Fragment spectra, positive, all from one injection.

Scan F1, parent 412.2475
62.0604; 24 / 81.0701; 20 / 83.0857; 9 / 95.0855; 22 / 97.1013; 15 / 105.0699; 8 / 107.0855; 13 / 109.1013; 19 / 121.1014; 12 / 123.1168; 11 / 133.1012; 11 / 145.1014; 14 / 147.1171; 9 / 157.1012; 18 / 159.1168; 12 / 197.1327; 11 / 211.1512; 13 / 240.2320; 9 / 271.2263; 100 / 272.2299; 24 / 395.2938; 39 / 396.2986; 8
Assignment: Lipid: LPE 13:0 (C18H38NO7P, [M+H]+). RT = 277 s.
Peak formulas, by exact mass: m/z 271.2263 C16H31O3+; m/z 240.2320 C15H30NO+; m/z 197.1327 C15H17+; m/z 159.1168 C12H15+; m/z 157.1012 C12H13+; m/z 147.1171 C11H15+; m/z 145.1014 C11H13+; m/z 133.1012 C10H13+; m/z 123.1168 C9H15+; m/z 121.1014 C9H13+; m/z 109.1013 C8H13+; m/z 107.0855 C8H11+; m/z 105.0699 C8H9+; m/z 97.1013 C7H13+; m/z 95.0855 C7H11+; m/z 83.0857 C6H11+; m/z 81.0701 C6H9+; m/z 62.0604 C2H8NO+

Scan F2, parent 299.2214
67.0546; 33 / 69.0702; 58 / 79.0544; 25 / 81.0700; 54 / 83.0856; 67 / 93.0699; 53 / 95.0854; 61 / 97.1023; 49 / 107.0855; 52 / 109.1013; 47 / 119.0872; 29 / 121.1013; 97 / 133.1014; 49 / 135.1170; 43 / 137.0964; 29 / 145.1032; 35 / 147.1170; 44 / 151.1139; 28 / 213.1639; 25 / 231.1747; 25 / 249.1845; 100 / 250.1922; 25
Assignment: Ion formula C17H31O4+; adduct and structure open. Confidence 1.00. RT = 278 s.
Peak formulas, by exact mass: m/z 249.1845 C16H25O2+ loss of CH6O2; m/z 231.1747 C16H23O+ loss of CH8O3; m/z 213.1639 C16H21+ loss of CH10O4; m/z 147.1170 C11H15+; m/z 137.0964 C9H13O+; m/z 135.1170 C10H15+; m/z 133.1014 C10H13+; m/z 121.1013 C9H13+; m/z 109.1013 C8H13+; m/z 107.0855 C8H11+; m/z 97.1023 C7H13+; m/z 95.0854 C7H11+; m/z 93.0699 C7H9+; m/z 83.0856 C6H11+; m/z 81.0700 C6H9+; m/z 79.0544 C6H7+; m/z 69.0702 C5H9+; m/z 67.0546 C5H7+

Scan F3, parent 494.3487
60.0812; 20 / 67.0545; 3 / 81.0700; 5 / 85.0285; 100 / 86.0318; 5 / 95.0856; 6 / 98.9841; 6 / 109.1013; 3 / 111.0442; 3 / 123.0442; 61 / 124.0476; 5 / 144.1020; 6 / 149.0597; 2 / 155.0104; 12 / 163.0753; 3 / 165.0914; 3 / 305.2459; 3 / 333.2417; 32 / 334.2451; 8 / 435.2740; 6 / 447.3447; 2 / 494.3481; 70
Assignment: Fragments are those of a acylcarnitine. Mass fits CAR 21:4;O2, C28H47NO6, as [M+H]+. RT = 278 s.
Peak formulas, by exact mass: m/z 494.3481 C28H48NO6+ precursor; m/z 435.2740 C25H39O6+ loss of C3H9N; m/z 333.2417 C21H33O3+; m/z 144.1020 C7H14NO2+; m/z 123.0442 C7H7O2+; m/z 95.0856 C7H11+; m/z 85.0285 C4H5O2+; m/z 81.0700 C6H9+; m/z 60.0812 C3H10N+

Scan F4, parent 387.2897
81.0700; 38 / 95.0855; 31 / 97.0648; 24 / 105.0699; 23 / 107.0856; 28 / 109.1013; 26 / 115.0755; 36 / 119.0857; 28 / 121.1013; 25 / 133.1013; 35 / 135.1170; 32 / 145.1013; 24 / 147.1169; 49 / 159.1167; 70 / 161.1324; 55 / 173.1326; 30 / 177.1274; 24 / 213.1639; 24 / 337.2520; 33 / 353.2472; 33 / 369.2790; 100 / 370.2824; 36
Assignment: Ion formula C25H39O3+; adduct and structure open. Confidence 1.00. RT = 279 s.
Peak formulas, by exact mass: m/z 369.2790 C25H37O2+ loss of H2O; m/z 353.2472 C24H33O2+ loss of CH6O; m/z 337.2520 C24H33O+ loss of CH6O2; m/z 213.1639 C16H21+; m/z 177.1274 C12H17O+; m/z 173.1326 C13H17+; m/z 161.1324 C12H17+; m/z 159.1167 C12H15+; m/z 147.1169 C11H15+; m/z 145.1013 C11H13+; m/z 135.1170 C10H15+; m/z 133.1013 C10H13+; m/z 121.1013 C9H13+; m/z 119.0857 C9H11+; m/z 115.0755 C6H11O2+; m/z 109.1013 C8H13+; m/z 107.0856 C8H11+; m/z 105.0699 C8H9+; m/z 97.0648 C6H9O+; m/z 95.0855 C7H11+; m/z 81.0700 C6H9+

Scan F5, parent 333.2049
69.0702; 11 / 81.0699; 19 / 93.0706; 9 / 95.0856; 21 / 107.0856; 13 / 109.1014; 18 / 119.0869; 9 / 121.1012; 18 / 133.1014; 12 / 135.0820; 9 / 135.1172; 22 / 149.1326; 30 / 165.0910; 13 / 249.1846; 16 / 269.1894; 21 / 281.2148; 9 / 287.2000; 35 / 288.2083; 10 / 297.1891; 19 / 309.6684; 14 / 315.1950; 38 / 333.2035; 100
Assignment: Level 4: C20H29O4+. RT = 280 s.
Peak formulas, by exact mass: m/z 333.2035 C20H29O4+ precursor; m/z 315.1950 C20H27O3+ loss of H2O; m/z 287.2000 C19H27O2+ loss of CH2O2; m/z 269.1894 C19H25O+ loss of CH2O2 + H2O; m/z 249.1846 C16H25O2+ loss of C4H4O2; m/z 165.0910 C10H13O2+; m/z 149.1326 C11H17+; m/z 135.1172 C10H15+; m/z 133.1014 C10H13+; m/z 121.1012 C9H13+; m/z 119.0869 C9H11+; m/z 109.1014 C8H13+; m/z 107.0856 C8H11+; m/z 95.0856 C7H11+; m/z 93.0706 C7H9+; m/z 81.0699 C6H9+; m/z 69.0702 C5H9+

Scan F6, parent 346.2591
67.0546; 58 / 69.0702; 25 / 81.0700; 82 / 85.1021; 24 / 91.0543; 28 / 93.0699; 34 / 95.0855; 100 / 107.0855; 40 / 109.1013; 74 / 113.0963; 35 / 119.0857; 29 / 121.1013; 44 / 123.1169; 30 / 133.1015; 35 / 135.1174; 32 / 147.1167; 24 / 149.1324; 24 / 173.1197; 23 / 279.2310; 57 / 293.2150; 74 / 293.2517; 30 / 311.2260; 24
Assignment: Ion formula C18H36NO5+; adduct and structure open. Confidence 1.00. RT = 280 s.
Peak formulas, by exact mass: m/z 149.1324 C11H17+; m/z 147.1167 C11H15+; m/z 135.1174 C10H15+; m/z 133.1015 C10H13+; m/z 123.1169 C9H15+; m/z 121.1013 C9H13+; m/z 119.0857 C9H11+; m/z 113.0963 C7H13O+; m/z 109.1013 C8H13+; m/z 107.0855 C8H11+; m/z 95.0855 C7H11+; m/z 93.0699 C7H9+; m/z 91.0543 C7H7+; m/z 85.1021 C6H13+; m/z 81.0700 C6H9+; m/z 69.0702 C5H9+; m/z 67.0546 C5H7+

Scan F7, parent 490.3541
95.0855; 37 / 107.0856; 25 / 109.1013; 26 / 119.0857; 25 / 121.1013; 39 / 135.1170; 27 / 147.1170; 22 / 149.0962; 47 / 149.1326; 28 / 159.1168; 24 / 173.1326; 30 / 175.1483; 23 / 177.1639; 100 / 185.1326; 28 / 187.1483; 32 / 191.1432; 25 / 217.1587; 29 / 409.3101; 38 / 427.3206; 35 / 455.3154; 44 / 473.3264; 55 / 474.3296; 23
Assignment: Ion C29H48NO5+, likely [M+NH4]+ of C29H44O5; structure open. Confidence 0.96. RT = 281 s.
Peak formulas, by exact mass: m/z 473.3264 C29H45O5+ loss of NH3; m/z 455.3154 C29H43O4+ loss of H2O + NH3; m/z 427.3206 C28H43O3+ loss of CH5NO2; m/z 409.3101 C28H41O2+ loss of CH7NO3; m/z 217.1587 C15H21O+; m/z 191.1432 C13H19O+; m/z 187.1483 C14H19+; m/z 185.1326 C14H17+; m/z 177.1639 C13H21+; m/z 175.1483 C13H19+; m/z 173.1326 C13H17+; m/z 159.1168 C12H15+; m/z 149.1326 C11H17+; m/z 149.0962 C10H13O+; m/z 147.1170 C11H15+; m/z 135.1170 C10H15+; m/z 121.1013 C9H13+; m/z 119.0857 C9H11+; m/z 109.1013 C8H13+; m/z 107.0856 C8H11+; m/z 95.0855 C7H11+

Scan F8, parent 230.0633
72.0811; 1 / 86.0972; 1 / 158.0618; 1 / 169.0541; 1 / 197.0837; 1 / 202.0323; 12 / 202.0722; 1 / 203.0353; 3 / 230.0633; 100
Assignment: Ion C13H12NOS+, likely [M+H]+ of C13H11NOS; structure open. Confidence 0.91. RT = 282 s.
Structure candidates for C13H11NOS [M+H]+, most likely first: CCN1C(=O)c2cccc3c(S)ccc1c23 (in silico), p=13%; none of these, p=87%
Peak formulas, by exact mass: m/z 230.0633 C13H12NOS+ precursor; m/z 202.0323 C11H8NOS+ loss of C2H4

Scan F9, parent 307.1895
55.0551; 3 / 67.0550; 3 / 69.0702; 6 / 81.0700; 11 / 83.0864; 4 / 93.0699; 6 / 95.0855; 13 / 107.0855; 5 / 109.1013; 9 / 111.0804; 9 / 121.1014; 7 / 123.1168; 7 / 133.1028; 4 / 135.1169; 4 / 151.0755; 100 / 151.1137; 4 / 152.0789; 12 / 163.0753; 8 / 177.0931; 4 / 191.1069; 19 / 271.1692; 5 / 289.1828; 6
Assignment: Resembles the [M+H]+ spectrum of 5'-Carboxy-alpha-chromanol (Cc1c(C)c2c(c(C)c1O)CCC(C)(CCCC(C)C(=O)O)O2, m/z 321.2060); the precursor differs by -CH2. Ion C18H27O4+, neutral C18H26O4. Treat the relationship as a lead only. RT = 283 s.
Peak formulas, by exact mass: m/z 191.1069 C12H15O2+; m/z 163.0753 C10H11O2+; m/z 151.0755 C9H11O2+; m/z 135.1169 C10H15+; m/z 123.1168 C9H15+; m/z 121.1014 C9H13+; m/z 109.1013 C8H13+; m/z 107.0855 C8H11+; m/z 95.0855 C7H11+; m/z 93.0699 C7H9+; m/z 83.0864 C6H11+; m/z 81.0700 C6H9+; m/z 69.0702 C5H9+; m/z 67.0550 C5H7+; m/z 55.0551 C4H7+

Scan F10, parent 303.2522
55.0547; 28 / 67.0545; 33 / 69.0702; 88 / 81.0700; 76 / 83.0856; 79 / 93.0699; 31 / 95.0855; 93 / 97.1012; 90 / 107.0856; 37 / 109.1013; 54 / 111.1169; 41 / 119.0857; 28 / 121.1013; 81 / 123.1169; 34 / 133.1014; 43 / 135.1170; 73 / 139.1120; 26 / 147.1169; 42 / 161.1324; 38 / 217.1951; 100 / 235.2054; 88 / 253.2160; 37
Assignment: Level 3: related to the [M+H]+ ion of Nephrosteranic acid, CCCCCCCCCCCC1OC(=O)C(C)C1C(=O)O, with +H4 (+4.0313 Da). That gives C17H34O4 ([M+H]+). The formula is firmer than the structure. RT = 283 s.
Peak formulas, by exact mass: m/z 235.2054 C16H27O+ loss of CH8O3; m/z 217.1951 C16H25+ loss of CH10O4; m/z 161.1324 C12H17+; m/z 147.1169 C11H15+; m/z 135.1170 C10H15+; m/z 133.1014 C10H13+; m/z 123.1169 C9H15+; m/z 121.1013 C9H13+; m/z 119.0857 C9H11+; m/z 111.1169 C8H15+; m/z 109.1013 C8H13+; m/z 107.0856 C8H11+; m/z 97.1012 C7H13+; m/z 95.0855 C7H11+; m/z 93.0699 C7H9+; m/z 83.0856 C6H11+; m/z 81.0700 C6H9+; m/z 69.0702 C5H9+; m/z 67.0545 C5H7+; m/z 55.0547 C4H7+

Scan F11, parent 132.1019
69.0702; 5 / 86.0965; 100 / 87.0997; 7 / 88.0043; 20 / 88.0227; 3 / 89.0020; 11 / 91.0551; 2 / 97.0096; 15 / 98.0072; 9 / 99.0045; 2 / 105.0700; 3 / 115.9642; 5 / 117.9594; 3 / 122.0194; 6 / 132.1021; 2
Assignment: Ion C6H14NO2+, likely [M+H]+ of C6H13NO2; structure open. Confidence 0.99. RT = 284 s.
Structure candidates for C6H13NO2 [M+H]+, most likely first: Leucine, CC(C)CC(N)C(=O)O, p=7%; Isoleucine, CCC(C)C(N)C(=O)O, p=6%; Norleucine, CCCCC(N)C(=O)O, p=4%; none of these, p=83%
Peak formulas, by exact mass: m/z 132.1021 C6H14NO2+ precursor; m/z 86.0965 C5H12N+ loss of CH2O2; m/z 69.0702 C5H9+ loss of CH5NO2

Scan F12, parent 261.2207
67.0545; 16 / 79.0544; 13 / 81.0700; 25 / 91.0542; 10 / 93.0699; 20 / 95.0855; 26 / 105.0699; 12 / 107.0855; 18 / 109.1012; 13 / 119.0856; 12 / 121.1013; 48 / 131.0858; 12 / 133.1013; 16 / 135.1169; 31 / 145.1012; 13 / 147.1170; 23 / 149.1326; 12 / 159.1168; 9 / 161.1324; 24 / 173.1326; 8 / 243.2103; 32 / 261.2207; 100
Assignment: Ion formula C18H29O+; adduct and structure open. Confidence 1.00. RT = 284 s.
Peak formulas, by exact mass: m/z 261.2207 C18H29O+ precursor; m/z 243.2103 C18H27+ loss of H2O; m/z 173.1326 C13H17+ loss of C5H12O; m/z 161.1324 C12H17+; m/z 159.1168 C12H15+; m/z 149.1326 C11H17+; m/z 147.1170 C11H15+; m/z 145.1012 C11H13+; m/z 135.1169 C10H15+; m/z 133.1013 C10H13+; m/z 131.0858 C10H11+; m/z 121.1013 C9H13+; m/z 119.0856 C9H11+; m/z 109.1012 C8H13+; m/z 107.0855 C8H11+; m/z 105.0699 C8H9+; m/z 95.0855 C7H11+; m/z 93.0699 C7H9+; m/z 91.0542 C7H7+; m/z 81.0700 C6H9+; m/z 79.0544 C6H7+; m/z 67.0545 C5H7+

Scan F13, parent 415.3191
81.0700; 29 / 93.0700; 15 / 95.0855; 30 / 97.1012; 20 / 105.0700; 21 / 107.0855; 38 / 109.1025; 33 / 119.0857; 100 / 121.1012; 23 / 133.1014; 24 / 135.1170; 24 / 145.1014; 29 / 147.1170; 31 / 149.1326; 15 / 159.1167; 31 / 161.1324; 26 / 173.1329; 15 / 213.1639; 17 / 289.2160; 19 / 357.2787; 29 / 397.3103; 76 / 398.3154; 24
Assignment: Ion formula C27H43O3+; adduct and structure open. Confidence 1.00. RT = 284 s.
Peak formulas, by exact mass: m/z 397.3103 C27H41O2+ loss of H2O; m/z 357.2787 C24H37O2+ loss of C3H6O; m/z 289.2160 C19H29O2+; m/z 213.1639 C16H21+; m/z 173.1329 C13H17+; m/z 161.1324 C12H17+; m/z 159.1167 C12H15+; m/z 149.1326 C11H17+; m/z 147.1170 C11H15+; m/z 145.1014 C11H13+; m/z 135.1170 C10H15+; m/z 133.1014 C10H13+; m/z 121.1012 C9H13+; m/z 119.0857 C9H11+; m/z 109.1025 C8H13+; m/z 107.0855 C8H11+; m/z 105.0700 C8H9+; m/z 97.1012 C7H13+; m/z 95.0855 C7H11+; m/z 93.0700 C7H9+; m/z 81.0700 C6H9+

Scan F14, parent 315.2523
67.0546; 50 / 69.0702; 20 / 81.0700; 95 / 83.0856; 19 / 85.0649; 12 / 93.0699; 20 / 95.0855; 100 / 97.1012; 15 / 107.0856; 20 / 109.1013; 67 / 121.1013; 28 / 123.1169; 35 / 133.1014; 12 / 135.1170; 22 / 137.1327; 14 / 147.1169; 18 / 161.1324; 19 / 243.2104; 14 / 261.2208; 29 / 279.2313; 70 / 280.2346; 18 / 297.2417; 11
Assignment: Ion C18H35O4+, likely [M+H]+ of C18H34O4; structure open. Confidence 0.80. RT = 284 s.
Structure candidates for C18H34O4 [M+H]+, most likely first: 18-hydroxy-(9,10)-epoxy-octadecanoate, O=C(O)CCCCCCCC1OC1CCCCCCCCO, p=10%; none of these, p=90%
Peak formulas, by exact mass: m/z 297.2417 C18H33O3+ loss of H2O; m/z 279.2313 C18H31O2+ loss of 2 H2O; m/z 261.2208 C18H29O+ loss of 3 H2O; m/z 243.2104 C18H27+ loss of H8O4; m/z 161.1324 C12H17+; m/z 147.1169 C11H15+; m/z 137.1327 C10H17+; m/z 135.1170 C10H15+; m/z 133.1014 C10H13+; m/z 123.1169 C9H15+; m/z 121.1013 C9H13+; m/z 109.1013 C8H13+; m/z 107.0856 C8H11+; m/z 97.1012 C7H13+; m/z 95.0855 C7H11+; m/z 93.0699 C7H9+; m/z 85.0649 C5H9O+; m/z 83.0856 C6H11+; m/z 81.0700 C6H9+; m/z 69.0702 C5H9+; m/z 67.0546 C5H7+

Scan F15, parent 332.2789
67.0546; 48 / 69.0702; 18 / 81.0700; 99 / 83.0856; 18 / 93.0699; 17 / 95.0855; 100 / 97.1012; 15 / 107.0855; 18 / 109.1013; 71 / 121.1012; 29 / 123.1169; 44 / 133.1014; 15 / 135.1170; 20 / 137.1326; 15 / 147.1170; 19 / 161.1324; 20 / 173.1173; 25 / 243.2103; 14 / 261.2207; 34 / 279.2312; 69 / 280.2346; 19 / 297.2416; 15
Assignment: Ion C18H38NO4+, likely [M+NH4]+ of C18H34O4; structure open. Confidence 0.98. RT = 285 s.
Peak formulas, by exact mass: m/z 297.2416 C18H33O3+ loss of H2O + NH3; m/z 279.2312 C18H31O2+ loss of 2 H2O + NH3; m/z 261.2207 C18H29O+ loss of H9NO3; m/z 243.2103 C18H27+ loss of H11NO4; m/z 173.1173 C9H17O3+; m/z 161.1324 C12H17+; m/z 147.1170 C11H15+; m/z 137.1326 C10H17+; m/z 135.1170 C10H15+; m/z 133.1014 C10H13+; m/z 123.1169 C9H15+; m/z 121.1012 C9H13+; m/z 109.1013 C8H13+; m/z 107.0855 C8H11+; m/z 97.1012 C7H13+; m/z 95.0855 C7H11+; m/z 93.0699 C7H9+; m/z 83.0856 C6H11+; m/z 81.0700 C6H9+; m/z 69.0702 C5H9+; m/z 67.0546 C5H7+

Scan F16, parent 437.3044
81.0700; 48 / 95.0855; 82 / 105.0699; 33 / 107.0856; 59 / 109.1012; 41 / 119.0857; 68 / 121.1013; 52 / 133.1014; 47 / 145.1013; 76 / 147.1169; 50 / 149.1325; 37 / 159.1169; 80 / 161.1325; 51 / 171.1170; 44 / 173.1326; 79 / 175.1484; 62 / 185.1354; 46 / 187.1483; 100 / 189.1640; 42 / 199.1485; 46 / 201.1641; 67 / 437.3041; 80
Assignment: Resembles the [M+H-H2O]+ spectrum of enoxolone (CC1(C(=O)O)CCC2(C)CCC3(C)C(=CC(=O)C4C5(C)CCC(O)C(C)(C)C5CCC43C)C2C1, m/z 453.3363); the precursor differs by -CH4. That gives C29H41O3+. The link is tentative. RT = 285 s.
Peak formulas, by exact mass: m/z 437.3041 C29H41O3+ precursor; m/z 201.1641 C15H21+; m/z 199.1485 C15H19+; m/z 189.1640 C14H21+; m/z 187.1483 C14H19+; m/z 175.1484 C13H19+; m/z 173.1326 C13H17+; m/z 171.1170 C13H15+; m/z 161.1325 C12H17+; m/z 159.1169 C12H15+; m/z 149.1325 C11H17+; m/z 147.1169 C11H15+; m/z 145.1013 C11H13+; m/z 133.1014 C10H13+; m/z 121.1013 C9H13+; m/z 119.0857 C9H11+; m/z 109.1012 C8H13+; m/z 107.0856 C8H11+; m/z 105.0699 C8H9+; m/z 95.0855 C7H11+; m/z 81.0700 C6H9+

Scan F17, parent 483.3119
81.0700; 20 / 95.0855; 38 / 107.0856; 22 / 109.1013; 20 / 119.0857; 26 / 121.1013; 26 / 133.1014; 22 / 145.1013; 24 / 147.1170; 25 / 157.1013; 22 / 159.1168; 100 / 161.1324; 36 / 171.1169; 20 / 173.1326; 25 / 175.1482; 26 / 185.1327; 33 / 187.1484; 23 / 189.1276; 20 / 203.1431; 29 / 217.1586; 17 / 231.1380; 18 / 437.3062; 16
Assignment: Ion formula C30H43O5+; adduct and structure open. Confidence 0.99. RT = 286 s.
Peak formulas, by exact mass: m/z 437.3062 C29H41O3+ loss of CH2O2; m/z 231.1380 C15H19O2+; m/z 217.1586 C15H21O+; m/z 203.1431 C14H19O+; m/z 189.1276 C13H17O+; m/z 187.1484 C14H19+; m/z 185.1327 C14H17+; m/z 175.1482 C13H19+; m/z 173.1326 C13H17+; m/z 171.1169 C13H15+; m/z 161.1324 C12H17+; m/z 159.1168 C12H15+; m/z 157.1013 C12H13+; m/z 147.1170 C11H15+; m/z 145.1013 C11H13+; m/z 133.1014 C10H13+; m/z 121.1013 C9H13+; m/z 119.0857 C9H11+; m/z 109.1013 C8H13+; m/z 107.0856 C8H11+; m/z 95.0855 C7H11+; m/z 81.0700 C6H9+

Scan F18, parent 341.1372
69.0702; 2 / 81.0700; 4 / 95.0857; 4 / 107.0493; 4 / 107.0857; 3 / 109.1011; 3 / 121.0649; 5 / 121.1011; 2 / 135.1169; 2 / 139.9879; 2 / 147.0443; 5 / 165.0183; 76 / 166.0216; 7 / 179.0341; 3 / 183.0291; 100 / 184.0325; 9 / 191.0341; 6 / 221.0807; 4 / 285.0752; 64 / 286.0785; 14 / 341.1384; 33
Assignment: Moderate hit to 8-Prenylnaringenin, c1c(O)c(CC=C(C)C)c2c(c1O)C(=O)CC(c1ccc(O)cc1)O2; C20H20O5 as [M+H]+. The formula is firmer than the structure. The spectrum does not separate it from 6-Prenylnaringenin (CC(C)=CCc1c(O)cc2c(c1O)C(=O)CC(c1ccc(O)cc1)O2). RT = 286 s.
Peak formulas, by exact mass: m/z 341.1384 C20H21O5+ precursor; m/z 285.0752 C16H13O5+ loss of C4H8; m/z 221.0807 C12H13O4+; m/z 191.0341 C10H7O4+; m/z 183.0291 C8H7O5+; m/z 179.0341 C9H7O4+; m/z 165.0183 C8H5O4+; m/z 147.0443 C9H7O2+; m/z 121.0649 C8H9O+; m/z 107.0493 C7H7O+

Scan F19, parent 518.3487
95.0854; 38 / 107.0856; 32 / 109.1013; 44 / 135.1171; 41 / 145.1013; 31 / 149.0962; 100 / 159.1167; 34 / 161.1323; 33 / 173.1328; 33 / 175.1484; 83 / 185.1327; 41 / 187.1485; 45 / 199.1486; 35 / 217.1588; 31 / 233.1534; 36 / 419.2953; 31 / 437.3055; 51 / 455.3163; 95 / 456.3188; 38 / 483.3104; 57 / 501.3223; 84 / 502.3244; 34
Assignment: Ion C30H48NO6+, likely [M+NH4]+ of C30H44O6; structure open. Confidence 0.99. RT = 287 s.
Peak formulas, by exact mass: m/z 501.3223 C30H45O6+ loss of NH3; m/z 483.3104 C30H43O5+ loss of H2O + NH3; m/z 455.3163 C29H43O4+ loss of CH5NO2; m/z 437.3055 C29H41O3+ loss of CH7NO3; m/z 419.2953 C29H39O2+ loss of CH9NO4; m/z 233.1534 C15H21O2+; m/z 217.1588 C15H21O+; m/z 199.1486 C15H19+; m/z 187.1485 C14H19+; m/z 185.1327 C14H17+; m/z 175.1484 C13H19+; m/z 173.1328 C13H17+; m/z 161.1323 C12H17+; m/z 159.1167 C12H15+; m/z 149.0962 C10H13O+; m/z 145.1013 C11H13+; m/z 135.1171 C10H15+; m/z 109.1013 C8H13+; m/z 107.0856 C8H11+; m/z 95.0854 C7H11+

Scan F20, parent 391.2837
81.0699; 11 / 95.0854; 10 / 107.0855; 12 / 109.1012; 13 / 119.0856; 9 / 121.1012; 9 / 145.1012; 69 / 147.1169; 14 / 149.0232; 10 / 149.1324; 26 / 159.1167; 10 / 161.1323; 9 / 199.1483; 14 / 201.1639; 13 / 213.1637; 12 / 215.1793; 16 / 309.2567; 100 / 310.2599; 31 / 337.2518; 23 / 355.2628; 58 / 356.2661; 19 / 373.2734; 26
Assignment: Neutral formula C24H38O4 ([M+H]+); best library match 12-Ketolithocholic acid, SMILES C1CC(C(C)CCC(=O)O)C2(C)C(=O)CC3C(CCC4CC(O)CCC43C)C12. Isomers are not excluded. RT = 287 s.
Peak formulas, by exact mass: m/z 373.2734 C24H37O3+ loss of H2O; m/z 355.2628 C24H35O2+ loss of 2 H2O; m/z 337.2518 C24H33O+ loss of 3 H2O; m/z 309.2567 C23H33+ loss of CH6O4; m/z 215.1793 C16H23+; m/z 213.1637 C16H21+; m/z 201.1639 C15H21+; m/z 199.1483 C15H19+; m/z 161.1323 C12H17+; m/z 159.1167 C12H15+; m/z 149.1324 C11H17+; m/z 147.1169 C11H15+; m/z 145.1012 C11H13+; m/z 121.1012 C9H13+; m/z 119.0856 C9H11+; m/z 109.1012 C8H13+; m/z 107.0855 C8H11+; m/z 95.0854 C7H11+; m/z 81.0699 C6H9+

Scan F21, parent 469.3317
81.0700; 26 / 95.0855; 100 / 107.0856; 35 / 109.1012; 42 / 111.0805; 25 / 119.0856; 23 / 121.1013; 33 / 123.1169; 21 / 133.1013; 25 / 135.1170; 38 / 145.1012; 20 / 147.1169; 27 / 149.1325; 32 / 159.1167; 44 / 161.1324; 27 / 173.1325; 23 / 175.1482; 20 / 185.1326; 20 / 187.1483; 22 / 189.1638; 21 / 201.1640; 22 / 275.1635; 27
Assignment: Ion formula C30H45O4+; adduct and structure open. Likely class: Prenol lipids. Confidence 1.00. RT = 288 s.
Peak formulas, by exact mass: m/z 275.1635 C17H23O3+; m/z 201.1640 C15H21+; m/z 189.1638 C14H21+; m/z 187.1483 C14H19+; m/z 185.1326 C14H17+; m/z 175.1482 C13H19+; m/z 173.1325 C13H17+; m/z 161.1324 C12H17+; m/z 159.1167 C12H15+; m/z 149.1325 C11H17+; m/z 147.1169 C11H15+; m/z 145.1012 C11H13+; m/z 135.1170 C10H15+; m/z 133.1013 C10H13+; m/z 123.1169 C9H15+; m/z 121.1013 C9H13+; m/z 119.0856 C9H11+; m/z 111.0805 C7H11O+; m/z 109.1012 C8H13+; m/z 107.0856 C8H11+; m/z 95.0855 C7H11+; m/z 81.0700 C6H9+

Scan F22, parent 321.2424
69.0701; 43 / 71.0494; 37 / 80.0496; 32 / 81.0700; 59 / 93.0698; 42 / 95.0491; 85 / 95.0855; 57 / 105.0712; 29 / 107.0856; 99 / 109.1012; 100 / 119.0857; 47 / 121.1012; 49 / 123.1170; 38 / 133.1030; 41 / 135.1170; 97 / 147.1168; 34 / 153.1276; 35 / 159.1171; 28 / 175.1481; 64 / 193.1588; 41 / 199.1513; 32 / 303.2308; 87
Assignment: Ion C20H33O3+, likely [M+H]+ of C20H32O3; structure open. Confidence 0.76. RT = 288 s.
Peak formulas, by exact mass: m/z 303.2308 C20H31O2+ loss of H2O; m/z 193.1588 C13H21O+; m/z 175.1481 C13H19+; m/z 159.1171 C12H15+; m/z 153.1276 C10H17O+; m/z 147.1168 C11H15+; m/z 135.1170 C10H15+; m/z 123.1170 C9H15+; m/z 121.1012 C9H13+; m/z 119.0857 C9H11+; m/z 109.1012 C8H13+; m/z 107.0856 C8H11+; m/z 105.0712 C8H9+; m/z 95.0855 C7H11+; m/z 95.0491 C6H7O+; m/z 93.0698 C7H9+; m/z 81.0700 C6H9+; m/z 71.0494 C4H7O+; m/z 69.0701 C5H9+

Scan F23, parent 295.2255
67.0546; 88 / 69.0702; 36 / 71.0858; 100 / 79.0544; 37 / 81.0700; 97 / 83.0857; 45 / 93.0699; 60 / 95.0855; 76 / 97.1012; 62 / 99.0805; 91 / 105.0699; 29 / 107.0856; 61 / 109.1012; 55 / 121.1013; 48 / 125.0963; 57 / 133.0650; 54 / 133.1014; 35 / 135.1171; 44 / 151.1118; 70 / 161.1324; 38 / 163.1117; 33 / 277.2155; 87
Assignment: Ion formula C18H31O3+; adduct and structure open. Confidence 1.00. RT = 289 s.
Peak formulas, by exact mass: m/z 277.2155 C18H29O2+ loss of H2O; m/z 163.1117 C11H15O+; m/z 161.1324 C12H17+; m/z 151.1118 C10H15O+; m/z 135.1171 C10H15+; m/z 133.1014 C10H13+; m/z 133.0650 C9H9O+; m/z 125.0963 C8H13O+; m/z 121.1013 C9H13+; m/z 109.1012 C8H13+; m/z 107.0856 C8H11+; m/z 105.0699 C8H9+; m/z 99.0805 C6H11O+; m/z 97.1012 C7H13+; m/z 95.0855 C7H11+; m/z 93.0699 C7H9+; m/z 83.0857 C6H11+; m/z 81.0700 C6H9+; m/z 79.0544 C6H7+; m/z 71.0858 C5H11+; m/z 69.0702 C5H9+; m/z 67.0546 C5H7+

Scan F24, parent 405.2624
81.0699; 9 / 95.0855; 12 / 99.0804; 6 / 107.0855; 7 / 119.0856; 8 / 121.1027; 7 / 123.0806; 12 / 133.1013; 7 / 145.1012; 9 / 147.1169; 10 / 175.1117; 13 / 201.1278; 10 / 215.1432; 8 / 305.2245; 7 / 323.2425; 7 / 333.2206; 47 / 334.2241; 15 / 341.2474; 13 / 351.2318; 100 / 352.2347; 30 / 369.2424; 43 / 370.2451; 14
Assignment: Ion C24H37O5+, likely [M+H]+ of C24H36O5; structure open. Confidence 0.93. RT = 290 s.
Structure candidates for C24H36O5 [M+H]+, most likely first: 6,7-diketolithocholic acid, CC(CCC(=O)O)C1CCC2C3C(=O)C(=O)C4CC(O)CCC4(C)C3CCC12C, p=7%; 2beta,3beta-Dihydroxy-6-oxo-5alpha-chol-7-en-24-oic acid, CC(CCC(=O)O)C1CCC2C3=CC(=O)C4CC(O)C(O)CC4(C)C3CCC21C, p=4%; none of these, p=89%
Peak formulas, by exact mass: m/z 369.2424 C24H33O3+ loss of 2 H2O; m/z 351.2318 C24H31O2+ loss of 3 H2O; m/z 341.2474 C23H33O2+ loss of CH2O2 + H2O; m/z 333.2206 C24H29O+ loss of H8O4; m/z 305.2245 C23H29+; m/z 215.1432 C15H19O+; m/z 201.1278 C14H17O+; m/z 175.1117 C12H15O+; m/z 147.1169 C11H15+; m/z 145.1012 C11H13+; m/z 133.1013 C10H13+; m/z 123.0806 C8H11O+; m/z 119.0856 C9H11+; m/z 107.0855 C8H11+; m/z 99.0804 C6H11O+; m/z 95.0855 C7H11+; m/z 81.0699 C6H9+

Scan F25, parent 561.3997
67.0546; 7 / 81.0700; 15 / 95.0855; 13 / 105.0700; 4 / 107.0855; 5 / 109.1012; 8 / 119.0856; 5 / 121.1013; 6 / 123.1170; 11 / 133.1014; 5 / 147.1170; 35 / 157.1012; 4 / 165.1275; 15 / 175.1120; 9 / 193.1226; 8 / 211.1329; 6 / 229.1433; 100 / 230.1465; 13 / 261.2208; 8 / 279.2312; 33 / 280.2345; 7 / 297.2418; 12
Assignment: Ion C30H57O9+, likely [M+H]+ of C30H56O9; structure open. Confidence 0.94. RT = 290 s.
Peak formulas, by exact mass: m/z 297.2418 C18H33O3+; m/z 279.2312 C18H31O2+; m/z 261.2208 C18H29O+; m/z 229.1433 C12H21O4+; m/z 211.1329 C12H19O3+; m/z 193.1226 C12H17O2+; m/z 175.1120 C12H15O+; m/z 165.1275 C11H17O+; m/z 157.1012 C12H13+; m/z 147.1170 C11H15+; m/z 133.1014 C10H13+; m/z 123.1170 C9H15+; m/z 121.1013 C9H13+; m/z 119.0856 C9H11+; m/z 109.1012 C8H13+; m/z 107.0855 C8H11+; m/z 105.0700 C8H9+; m/z 95.0855 C7H11+; m/z 81.0700 C6H9+; m/z 67.0546 C5H7+

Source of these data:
Source: Mus musculus
MS platform: Q-Exactive
Study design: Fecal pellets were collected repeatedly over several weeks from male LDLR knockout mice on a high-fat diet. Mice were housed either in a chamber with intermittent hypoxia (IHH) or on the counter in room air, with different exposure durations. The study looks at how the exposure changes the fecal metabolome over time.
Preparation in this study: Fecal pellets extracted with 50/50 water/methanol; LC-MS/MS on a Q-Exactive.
Sample: treatment: room air control; dose: 8 weeks; extract: 50/50 water/methanol; cage: 4; medium: high-fat diet; latitude and longitude as deposited: 32.84 N, 117.26 W; material: feces; setting: On counter; genotype: LDLR knockout; time: collection 1
Data set: Mouse Fecal Metabolites
